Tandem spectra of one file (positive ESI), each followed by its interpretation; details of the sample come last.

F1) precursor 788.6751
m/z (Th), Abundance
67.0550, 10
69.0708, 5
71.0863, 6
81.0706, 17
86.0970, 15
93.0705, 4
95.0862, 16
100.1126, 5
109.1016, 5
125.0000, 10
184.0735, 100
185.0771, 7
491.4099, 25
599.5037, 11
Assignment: Formula only (level 4): ion C49H90NO6+; adduct uncertain. Retention time: 1030 s.
Peak assignments: m/z 67.0550 C5H7+; m/z 69.0708 C5H9+; m/z 71.0863 C5H11+; m/z 81.0706 C6H9+; m/z 86.0970 C5H12N+; m/z 93.0705 C7H9+; m/z 95.0862 C7H11+; m/z 100.1126 C6H14N+; m/z 109.1016 C8H13+; m/z 184.0735 C9H12O4+•; m/z 491.4099 C31H55O4+

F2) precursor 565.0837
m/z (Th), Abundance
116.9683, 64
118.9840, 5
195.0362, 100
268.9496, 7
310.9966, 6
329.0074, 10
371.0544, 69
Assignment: No confident match or formula. Retention time: 1030 s.

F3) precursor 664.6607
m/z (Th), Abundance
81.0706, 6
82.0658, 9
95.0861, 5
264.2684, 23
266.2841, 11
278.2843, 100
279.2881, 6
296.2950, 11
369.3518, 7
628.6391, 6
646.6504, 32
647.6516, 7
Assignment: Likely formula C43H85NO3 ([M+H]+, ion C43H86NO3+). Class: Sphingolipids. Confidence 1.00. Retention time: 1032 s.
Peak assignments: m/z 81.0706 C6H9+; m/z 82.0658 C5H8N+; m/z 95.0861 C7H11+; m/z 278.2843 C19H36N+; m/z 296.2950 C19H38NO+; m/z 646.6504 C43H84NO2+

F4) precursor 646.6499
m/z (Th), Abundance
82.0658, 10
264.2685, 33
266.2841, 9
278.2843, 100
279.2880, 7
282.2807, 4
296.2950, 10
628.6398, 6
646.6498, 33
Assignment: Ion formula C43H84NO2+; adduct and structure open. Class: Sphingolipids. Confidence 0.99. Retention time: 1036 s.
Peak assignments: m/z 82.0658 C5H8N+; m/z 278.2843 C19H36N+; m/z 282.2807 C18H36NO+; m/z 296.2950 C19H38NO+; m/z 628.6398 C43H82NO+; m/z 646.6498 C43H84NO2+ (precursor)

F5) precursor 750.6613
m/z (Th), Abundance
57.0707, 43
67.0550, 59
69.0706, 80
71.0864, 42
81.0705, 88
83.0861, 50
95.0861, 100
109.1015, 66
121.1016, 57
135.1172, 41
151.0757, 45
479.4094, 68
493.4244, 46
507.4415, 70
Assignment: Ion formula C46H88NO6+; adduct and structure open. Class: Glycerolipids. Confidence 1.00. Retention time: 1045 s.
Peak assignments: m/z 57.0707 C4H9+; m/z 67.0550 C5H7+; m/z 69.0706 C5H9+; m/z 71.0864 C5H11+; m/z 81.0705 C6H9+; m/z 83.0861 C6H11+; m/z 95.0861 C7H11+; m/z 109.1015 C8H13+; m/z 121.1016 C9H13+; m/z 135.1172 C10H15+; m/z 151.0757 C9H11O2+; m/z 507.4415 C32H59O4+

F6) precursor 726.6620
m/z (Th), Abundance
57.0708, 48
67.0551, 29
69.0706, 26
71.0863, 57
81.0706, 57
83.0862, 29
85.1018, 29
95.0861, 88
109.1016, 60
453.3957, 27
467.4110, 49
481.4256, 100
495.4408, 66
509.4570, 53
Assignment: Ion formula C44H88NO6+; adduct and structure open. Class: Glycerolipids. Confidence 1.00. Retention time: 1055 s.
Peak assignments: m/z 57.0708 C4H9+; m/z 67.0551 C5H7+; m/z 69.0706 C5H9+; m/z 71.0863 C5H11+; m/z 81.0706 C6H9+; m/z 83.0862 C6H11+; m/z 85.1018 C6H13+; m/z 95.0861 C7H11+; m/z 109.1016 C8H13+; m/z 453.3957 C28H53O4+; m/z 467.4110 C29H55O4+; m/z 481.4256 C30H57O4+; m/z 509.4570 C32H61O4+

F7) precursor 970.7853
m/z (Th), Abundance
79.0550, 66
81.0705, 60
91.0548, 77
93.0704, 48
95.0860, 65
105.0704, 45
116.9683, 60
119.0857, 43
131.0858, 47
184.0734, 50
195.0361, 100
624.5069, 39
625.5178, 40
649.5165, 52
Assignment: Formula only (level 4): ion C63H104NO6+; adduct uncertain. Retention time: 1066 s.
Peak assignments: m/z 79.0550 C6H7+; m/z 81.0705 C6H9+; m/z 91.0548 C7H7+; m/z 93.0704 C7H9+; m/z 95.0860 C7H11+; m/z 105.0704 C8H9+; m/z 119.0857 C9H11+; m/z 131.0858 C10H11+; m/z 184.0734 C9H12O4+•

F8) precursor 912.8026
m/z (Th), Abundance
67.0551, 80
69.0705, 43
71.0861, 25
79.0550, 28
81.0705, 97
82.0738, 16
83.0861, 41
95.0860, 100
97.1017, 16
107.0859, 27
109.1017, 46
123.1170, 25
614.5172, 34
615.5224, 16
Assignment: Ion formula C58H106NO6+; adduct and structure open. Class: Glycerolipids. Confidence 0.95. Retention time: 1088 s.
Peak assignments: m/z 67.0551 C5H7+; m/z 69.0705 C5H9+; m/z 71.0861 C5H11+; m/z 79.0550 C6H7+; m/z 81.0705 C6H9+; m/z 83.0861 C6H11+; m/z 95.0860 C7H11+; m/z 97.1017 C7H13+; m/z 107.0859 C8H11+; m/z 109.1017 C8H13+; m/z 123.1170 C9H15+; m/z 614.5172 C39H68NO4+

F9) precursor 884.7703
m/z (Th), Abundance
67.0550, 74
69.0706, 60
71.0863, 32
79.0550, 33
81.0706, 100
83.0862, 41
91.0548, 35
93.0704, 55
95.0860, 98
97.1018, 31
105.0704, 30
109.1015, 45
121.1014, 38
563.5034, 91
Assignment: triacylglycerol; TG 53:5; C56H98O6; [M+NH4]+. Sum composition; the individual chains are not resolved. Retention time: 1099 s.
Peak assignments: m/z 67.0550 C5H7+; m/z 69.0706 C5H9+; m/z 71.0863 C5H11+; m/z 79.0550 C6H7+; m/z 81.0706 C6H9+; m/z 83.0862 C6H11+; m/z 91.0548 C7H7+; m/z 93.0704 C7H9+; m/z 95.0860 C7H11+; m/z 97.1018 C7H13+; m/z 105.0704 C8H9+; m/z 109.1015 C8H13+; m/z 121.1014 C9H13+

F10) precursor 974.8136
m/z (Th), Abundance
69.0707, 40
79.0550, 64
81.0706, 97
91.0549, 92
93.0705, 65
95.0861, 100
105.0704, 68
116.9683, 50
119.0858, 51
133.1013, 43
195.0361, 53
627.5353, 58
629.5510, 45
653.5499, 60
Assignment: Best ion formula, uncertain: C63H108NO6+. Retention time: 1102 s.
Peak assignments: m/z 69.0707 C5H9+; m/z 79.0550 C6H7+; m/z 81.0706 C6H9+; m/z 91.0549 C7H7+; m/z 93.0705 C7H9+; m/z 95.0861 C7H11+; m/z 105.0704 C8H9+; m/z 119.0858 C9H11+; m/z 133.1013 C10H13+; m/z 627.5353 C41H71O4+; m/z 629.5510 C41H73O4+

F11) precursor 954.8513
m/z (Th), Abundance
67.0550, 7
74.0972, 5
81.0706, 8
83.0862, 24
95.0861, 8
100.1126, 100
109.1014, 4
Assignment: Ion formula C61H112NO6+; adduct and structure open. Class: Glycerolipids. Confidence 0.97. Retention time: 1106 s.
Peak assignments: m/z 67.0550 C5H7+; m/z 81.0706 C6H9+; m/z 83.0862 C6H11+; m/z 95.0861 C7H11+; m/z 109.1014 C8H13+

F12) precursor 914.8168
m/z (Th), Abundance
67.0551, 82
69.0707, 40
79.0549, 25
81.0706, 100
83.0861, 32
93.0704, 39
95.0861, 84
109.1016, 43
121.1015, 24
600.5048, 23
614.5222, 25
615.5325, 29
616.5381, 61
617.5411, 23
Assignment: Ion formula C58H108NO6+; adduct and structure open. Class: Glycerolipids. Confidence 0.94. Retention time: 1106 s.
Peak assignments: m/z 67.0551 C5H7+; m/z 69.0707 C5H9+; m/z 79.0549 C6H7+; m/z 81.0706 C6H9+; m/z 83.0861 C6H11+; m/z 93.0704 C7H9+; m/z 95.0861 C7H11+; m/z 109.1016 C8H13+; m/z 121.1015 C9H13+

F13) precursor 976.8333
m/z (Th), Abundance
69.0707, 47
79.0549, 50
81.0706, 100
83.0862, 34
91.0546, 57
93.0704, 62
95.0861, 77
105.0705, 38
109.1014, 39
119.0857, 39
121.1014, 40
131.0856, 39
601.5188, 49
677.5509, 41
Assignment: Ion formula C63H110NO6+; adduct and structure open. Class: Glycerolipids. Confidence 0.99. Retention time: 1109 s.
Peak assignments: m/z 69.0707 C5H9+; m/z 79.0549 C6H7+; m/z 81.0706 C6H9+; m/z 83.0862 C6H11+; m/z 91.0546 C7H7+; m/z 93.0704 C7H9+; m/z 95.0861 C7H11+; m/z 105.0705 C8H9+; m/z 109.1014 C8H13+; m/z 119.0857 C9H11+; m/z 121.1014 C9H13+; m/z 131.0856 C10H11+; m/z 677.5509 C45H73O4+

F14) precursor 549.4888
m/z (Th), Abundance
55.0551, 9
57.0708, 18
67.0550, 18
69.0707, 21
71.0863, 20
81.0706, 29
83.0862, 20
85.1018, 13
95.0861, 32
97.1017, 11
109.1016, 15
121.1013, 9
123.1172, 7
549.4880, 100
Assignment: Likely formula C35H66O5 ([M+H-H2O]+, ion C35H65O4+). Class: Glycerolipids. Confidence 0.97. Retention time: 1114 s.
Peak assignments: m/z 55.0551 C4H7+; m/z 57.0708 C4H9+; m/z 67.0550 C5H7+; m/z 69.0707 C5H9+; m/z 71.0863 C5H11+; m/z 81.0706 C6H9+; m/z 83.0862 C6H11+; m/z 85.1018 C6H13+; m/z 95.0861 C7H11+; m/z 97.1017 C7H13+; m/z 109.1016 C8H13+; m/z 121.1013 C9H13+; m/z 123.1172 C9H15+; m/z 549.4880 C35H65O4+ (precursor)

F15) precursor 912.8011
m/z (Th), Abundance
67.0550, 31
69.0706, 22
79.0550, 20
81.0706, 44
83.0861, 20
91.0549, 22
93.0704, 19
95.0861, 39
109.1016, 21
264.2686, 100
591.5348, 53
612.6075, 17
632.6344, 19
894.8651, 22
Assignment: Ion formula C58H106NO6+; adduct and structure open. Confidence 0.99. Retention time: 1121 s.
Peak assignments: m/z 67.0550 C5H7+; m/z 69.0706 C5H9+; m/z 79.0550 C6H7+; m/z 81.0706 C6H9+; m/z 83.0861 C6H11+; m/z 91.0549 C7H7+; m/z 93.0704 C7H9+; m/z 95.0861 C7H11+; m/z 109.1016 C8H13+; m/z 264.2686 C18H34N+

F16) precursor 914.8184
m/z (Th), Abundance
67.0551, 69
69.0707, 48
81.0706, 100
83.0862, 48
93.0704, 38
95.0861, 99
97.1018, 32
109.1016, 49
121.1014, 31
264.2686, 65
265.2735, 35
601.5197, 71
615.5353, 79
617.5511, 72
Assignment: Ion formula C58H108NO6+; adduct and structure open. Confidence 0.99. Retention time: 1131 s.
Peak assignments: m/z 67.0551 C5H7+; m/z 69.0707 C5H9+; m/z 81.0706 C6H9+; m/z 83.0862 C6H11+; m/z 93.0704 C7H9+; m/z 95.0861 C7H11+; m/z 97.1018 C7H13+; m/z 109.1016 C8H13+; m/z 121.1014 C9H13+; m/z 264.2686 C18H34N+; m/z 601.5197 C39H69O4+; m/z 615.5353 C40H71O4+; m/z 617.5511 C40H73O4+

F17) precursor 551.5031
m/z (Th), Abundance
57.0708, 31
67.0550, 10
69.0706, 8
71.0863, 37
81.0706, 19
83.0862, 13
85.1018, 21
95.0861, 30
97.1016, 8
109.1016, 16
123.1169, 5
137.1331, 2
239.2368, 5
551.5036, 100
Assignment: Ion formula C35H67O4+; adduct and structure open. Class: Glycerolipids. Confidence 1.00. Retention time: 1132 s.
Peak assignments: m/z 57.0708 C4H9+; m/z 67.0550 C5H7+; m/z 69.0706 C5H9+; m/z 71.0863 C5H11+; m/z 81.0706 C6H9+; m/z 83.0862 C6H11+; m/z 85.1018 C6H13+; m/z 95.0861 C7H11+; m/z 97.1016 C7H13+; m/z 109.1016 C8H13+; m/z 123.1169 C9H15+; m/z 137.1331 C10H17+; m/z 551.5036 C35H67O4+ (precursor)

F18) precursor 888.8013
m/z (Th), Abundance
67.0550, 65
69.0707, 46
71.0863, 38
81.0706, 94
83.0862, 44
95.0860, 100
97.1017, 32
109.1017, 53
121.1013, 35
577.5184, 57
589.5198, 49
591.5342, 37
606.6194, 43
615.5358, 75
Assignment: Ion formula C56H106NO6+; adduct and structure open. Confidence 1.00. Retention time: 1134 s.
Peak assignments: m/z 67.0550 C5H7+; m/z 69.0707 C5H9+; m/z 71.0863 C5H11+; m/z 81.0706 C6H9+; m/z 83.0862 C6H11+; m/z 95.0860 C7H11+; m/z 97.1017 C7H13+; m/z 109.1017 C8H13+; m/z 121.1013 C9H13+; m/z 589.5198 C38H69O4+; m/z 606.6194 C40H80NO2+; m/z 615.5358 C40H71O4+

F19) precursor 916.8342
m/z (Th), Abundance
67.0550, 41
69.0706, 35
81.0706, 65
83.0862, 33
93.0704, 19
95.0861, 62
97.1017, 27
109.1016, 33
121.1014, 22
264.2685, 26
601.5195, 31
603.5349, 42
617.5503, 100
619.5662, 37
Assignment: [M+NH4]+ of TG 55:3, C58H106O6 (rule-based lipid annotation). Sum composition; the individual chains are not resolved. Retention time: 1140 s.
Peak assignments: m/z 67.0550 C5H7+; m/z 69.0706 C5H9+; m/z 81.0706 C6H9+; m/z 83.0862 C6H11+; m/z 93.0704 C7H9+; m/z 95.0861 C7H11+; m/z 97.1017 C7H13+; m/z 109.1016 C8H13+; m/z 121.1014 C9H13+; m/z 601.5195 C39H69O4+

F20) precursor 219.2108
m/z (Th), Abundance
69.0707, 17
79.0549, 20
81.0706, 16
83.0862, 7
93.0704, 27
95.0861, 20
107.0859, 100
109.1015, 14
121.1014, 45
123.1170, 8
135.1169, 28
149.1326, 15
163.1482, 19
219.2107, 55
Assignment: Ion formula C16H27+; adduct and structure open. Confidence 1.00. Retention time: 1147 s.
Chance of each structure for C16H28O [M+H-H2O]+: 1-(2-ethylcyclopropyl)undeca-2,4-dien-6-ol, CCCCCC(O)C=CC=CCC1CC1CC 0.08; CCC=CCC=CC=CC(O)CCCCCC (in silico) 0.04; something else 0.88
Peak assignments: m/z 69.0707 C5H9+; m/z 79.0549 C6H7+; m/z 81.0706 C6H9+; m/z 83.0862 C6H11+; m/z 93.0704 C7H9+; m/z 95.0861 C7H11+; m/z 107.0859 C8H11+; m/z 109.1015 C8H13+; m/z 121.1014 C9H13+; m/z 123.1170 C9H15+; m/z 135.1169 C10H15+; m/z 149.1326 C11H17+; m/z 163.1482 C12H19+; m/z 219.2107 C16H27+ (precursor)

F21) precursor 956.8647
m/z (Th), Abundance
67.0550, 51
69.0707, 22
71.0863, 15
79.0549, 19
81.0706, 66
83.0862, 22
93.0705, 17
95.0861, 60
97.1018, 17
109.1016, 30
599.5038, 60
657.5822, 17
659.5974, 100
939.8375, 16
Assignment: triacylglycerol; TG 58:4; C61H110O6; [M+NH4]+. Only the total of carbons and double bonds is known. Retention time: 1154 s.
Peak assignments: m/z 67.0550 C5H7+; m/z 69.0707 C5H9+; m/z 71.0863 C5H11+; m/z 79.0549 C6H7+; m/z 81.0706 C6H9+; m/z 83.0862 C6H11+; m/z 93.0705 C7H9+; m/z 95.0861 C7H11+; m/z 97.1018 C7H13+; m/z 109.1016 C8H13+; m/z 657.5822 C43H77O4+

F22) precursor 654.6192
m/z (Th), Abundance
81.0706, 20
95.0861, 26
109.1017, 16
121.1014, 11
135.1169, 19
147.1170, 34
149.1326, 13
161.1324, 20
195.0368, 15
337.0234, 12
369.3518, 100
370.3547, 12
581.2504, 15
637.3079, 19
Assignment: cholesteryl ester; CE 17:1; C44H76O2; [M+NH4]+. Double-bond position and branching are not determined. Retention time: 1157 s.
Peak assignments: m/z 81.0706 C6H9+; m/z 95.0861 C7H11+; m/z 109.1017 C8H13+; m/z 121.1014 C9H13+; m/z 135.1169 C10H15+; m/z 147.1170 C11H15+; m/z 149.1326 C11H17+; m/z 161.1324 C12H17+; m/z 369.3518 C27H45+

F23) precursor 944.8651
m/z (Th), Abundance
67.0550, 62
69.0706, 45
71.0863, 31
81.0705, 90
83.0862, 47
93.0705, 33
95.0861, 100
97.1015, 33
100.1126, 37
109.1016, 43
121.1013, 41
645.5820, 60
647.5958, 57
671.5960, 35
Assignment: Ion formula C60H114NO6+; adduct and structure open. Confidence 0.99. Retention time: 1161 s.
Peak assignments: m/z 67.0550 C5H7+; m/z 69.0706 C5H9+; m/z 71.0863 C5H11+; m/z 81.0705 C6H9+; m/z 83.0862 C6H11+; m/z 93.0705 C7H9+; m/z 95.0861 C7H11+; m/z 97.1015 C7H13+; m/z 109.1016 C8H13+; m/z 121.1013 C9H13+

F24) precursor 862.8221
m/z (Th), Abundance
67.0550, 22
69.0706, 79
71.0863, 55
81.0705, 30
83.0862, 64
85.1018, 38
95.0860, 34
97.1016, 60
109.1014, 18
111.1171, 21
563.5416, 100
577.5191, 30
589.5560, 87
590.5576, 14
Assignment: Likely formula C55H104O5 ([M+NH4]+, ion C55H108NO5+). Confidence 0.99. Retention time: 1162 s.
Peak assignments: m/z 67.0550 C5H7+; m/z 69.0706 C5H9+; m/z 71.0863 C5H11+; m/z 81.0705 C6H9+; m/z 83.0862 C6H11+; m/z 85.1018 C6H13+; m/z 95.0860 C7H11+; m/z 97.1016 C7H13+; m/z 109.1014 C8H13+; m/z 111.1171 C8H15+; m/z 563.5416 C37H71O3+; m/z 589.5560 C39H73O3+

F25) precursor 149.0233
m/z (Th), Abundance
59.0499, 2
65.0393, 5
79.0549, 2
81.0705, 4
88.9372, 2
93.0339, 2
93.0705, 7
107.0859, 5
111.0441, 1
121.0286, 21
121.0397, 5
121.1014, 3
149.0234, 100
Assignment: Ion formula C8H5O3+; adduct and structure open. May be an in-source fragment. Confidence 1.00. Retention time: 1163 s.
Peak assignments: m/z 65.0393 C5H5+; m/z 93.0339 C6H5O+; m/z 121.0286 C7H5O2+; m/z 149.0234 C8H5O3+ (precursor)

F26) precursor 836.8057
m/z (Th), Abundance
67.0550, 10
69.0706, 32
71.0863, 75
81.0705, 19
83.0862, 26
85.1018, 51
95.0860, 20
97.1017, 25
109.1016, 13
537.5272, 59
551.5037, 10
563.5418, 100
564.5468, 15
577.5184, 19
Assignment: Likely formula C53H102O5 ([M+NH4]+, ion C53H106NO5+). Class: Glycerolipids. Confidence 0.99. Retention time: 1163 s.
Peak assignments: m/z 67.0550 C5H7+; m/z 69.0706 C5H9+; m/z 71.0863 C5H11+; m/z 81.0705 C6H9+; m/z 83.0862 C6H11+; m/z 85.1018 C6H13+; m/z 95.0860 C7H11+; m/z 97.1017 C7H13+; m/z 109.1016 C8H13+; m/z 537.5272 C35H69O3+; m/z 563.5418 C37H71O3+

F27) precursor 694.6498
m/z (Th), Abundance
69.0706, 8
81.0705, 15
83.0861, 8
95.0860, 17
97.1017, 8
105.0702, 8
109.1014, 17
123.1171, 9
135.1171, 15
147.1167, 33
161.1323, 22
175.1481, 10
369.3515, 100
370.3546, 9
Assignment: Fragments are those of a cholesteryl ester. Mass fits CE 20:2, C47H80O2, as [M+NH4]+. The chain is known only by its carbons and double bonds. Retention time: 1168 s.
Peak assignments: m/z 69.0706 C5H9+; m/z 81.0705 C6H9+; m/z 83.0861 C6H11+; m/z 95.0860 C7H11+; m/z 97.1017 C7H13+; m/z 105.0702 C8H9+; m/z 109.1014 C8H13+; m/z 123.1171 C9H15+; m/z 135.1171 C10H15+; m/z 147.1167 C11H15+; m/z 161.1323 C12H17+; m/z 175.1481 C13H19+

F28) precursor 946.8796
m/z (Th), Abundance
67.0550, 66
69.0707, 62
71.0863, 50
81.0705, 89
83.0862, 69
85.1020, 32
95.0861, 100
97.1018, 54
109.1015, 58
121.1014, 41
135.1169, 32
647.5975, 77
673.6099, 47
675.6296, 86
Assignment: Ion formula C60H116NO6+; adduct and structure open. Class: Glycerolipids. Confidence 0.98. Retention time: 1175 s.
Peak assignments: m/z 67.0550 C5H7+; m/z 69.0707 C5H9+; m/z 71.0863 C5H11+; m/z 81.0705 C6H9+; m/z 83.0862 C6H11+; m/z 85.1020 C6H13+; m/z 95.0861 C7H11+; m/z 97.1018 C7H13+; m/z 109.1015 C8H13+; m/z 121.1014 C9H13+; m/z 135.1169 C10H15+; m/z 675.6296 C44H83O4+

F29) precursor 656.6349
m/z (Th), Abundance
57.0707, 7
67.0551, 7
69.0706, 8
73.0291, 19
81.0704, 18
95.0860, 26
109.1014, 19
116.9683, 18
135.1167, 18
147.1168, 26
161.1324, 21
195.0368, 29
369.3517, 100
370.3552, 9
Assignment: Lipid: CE 17:0 (C44H78O2, [M+NH4]+). Retention time: 1178 s.
Peak assignments: m/z 57.0707 C4H9+; m/z 67.0551 C5H7+; m/z 69.0706 C5H9+; m/z 73.0291 C3H5O2+; m/z 81.0704 C6H9+; m/z 95.0860 C7H11+; m/z 109.1014 C8H13+; m/z 135.1167 C10H15+; m/z 147.1168 C11H15+; m/z 161.1324 C12H17+

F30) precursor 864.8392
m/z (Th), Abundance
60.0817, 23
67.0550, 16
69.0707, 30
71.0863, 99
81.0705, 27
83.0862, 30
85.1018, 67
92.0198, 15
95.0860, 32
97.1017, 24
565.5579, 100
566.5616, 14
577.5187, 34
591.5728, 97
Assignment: Ion formula C55H110NO5+; adduct and structure open. Class: Glycerolipids. Confidence 0.99. Retention time: 1181 s.
Peak assignments: m/z 67.0550 C5H7+; m/z 69.0707 C5H9+; m/z 71.0863 C5H11+; m/z 81.0705 C6H9+; m/z 83.0862 C6H11+; m/z 85.1018 C6H13+; m/z 95.0860 C7H11+; m/z 97.1017 C7H13+; m/z 565.5579 C37H73O3+; m/z 591.5728 C39H75O3+

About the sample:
Instrument: Q-Exactive MS
Study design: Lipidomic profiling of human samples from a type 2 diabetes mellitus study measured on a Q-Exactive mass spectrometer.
Sample metadata: run type: pooled QC
Data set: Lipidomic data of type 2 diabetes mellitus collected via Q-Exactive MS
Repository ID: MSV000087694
